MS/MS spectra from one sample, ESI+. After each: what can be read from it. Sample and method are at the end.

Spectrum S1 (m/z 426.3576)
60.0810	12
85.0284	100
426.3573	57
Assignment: Composition C25H48NO4+; not identified further. Likely class: Fatty Acyls. Elutes at 7.2 min.
Peaks:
- 426.3573 C25H48NO4+ (precursor)
- 85.0284 C4H5O2+
- 60.0810 C3H10N+

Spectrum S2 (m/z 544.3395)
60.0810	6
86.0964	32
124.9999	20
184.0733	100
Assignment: [M+H]+ of LPC 20:4, C28H50NO7P (rule-based lipid annotation). Elutes at 7.2 min.
Peaks:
- 184.0733 C5H15NO4P+
- 124.9999 C2H6O4P+
- 86.0964 C5H12N+
- 60.0810 C3H10N+

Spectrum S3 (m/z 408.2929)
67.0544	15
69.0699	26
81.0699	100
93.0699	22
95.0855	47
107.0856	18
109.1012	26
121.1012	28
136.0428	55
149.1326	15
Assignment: Ion C24H42NO2S+, likely [M+H]+ of C24H41NO2S; structure open. Likely class: Prenol lipids. Elutes at 7.2 min.
Candidates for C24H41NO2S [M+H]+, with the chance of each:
- 37% COC(=O)C(N)CSCC=C(C)CCC=C(C)CCC=C(C)CCC=C(C)C
- 4% COC(=O)C(CS)NCC=C(C)CCC=C(C)CCC=C(C)CCC=C(C)C
- 3% COC(=O)C(N)CSC(C=C(C)CCC=C(C)C)CC=C(C)CCC=C(C)C
- 56% none of these
Peaks:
- 149.1326 C11H17+
- 136.0428 C4H10NO2S+
- 121.1012 C9H13+
- 109.1012 C8H13+
- 107.0856 C8H11+
- 95.0855 C7H11+
- 93.0699 C7H9+
- 81.0699 C6H9+
- 69.0699 C5H9+
- 67.0544 C5H7+

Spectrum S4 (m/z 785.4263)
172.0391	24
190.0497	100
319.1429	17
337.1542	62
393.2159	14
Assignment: Unassigned. Elutes at 7.3 min.

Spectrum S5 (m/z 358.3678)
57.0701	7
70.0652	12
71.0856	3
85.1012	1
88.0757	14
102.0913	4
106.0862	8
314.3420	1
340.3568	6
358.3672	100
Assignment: Composition C22H48NO2+; not identified further. Elutes at 7.3 min.
Peaks:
- 358.3672 C22H48NO2+ (precursor)
- 340.3568 C22H46NO+ loss of H2O
- 314.3420 C20H44NO+ loss of C2H4O
- 85.1012 C6H13+
- 71.0856 C5H11+
- 57.0701 C4H9+

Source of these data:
Organism: Homo sapiens
MS platform: Q Exactive
Treatment: after Trikafta
Clinical group: cystic fibrosis
Dataset: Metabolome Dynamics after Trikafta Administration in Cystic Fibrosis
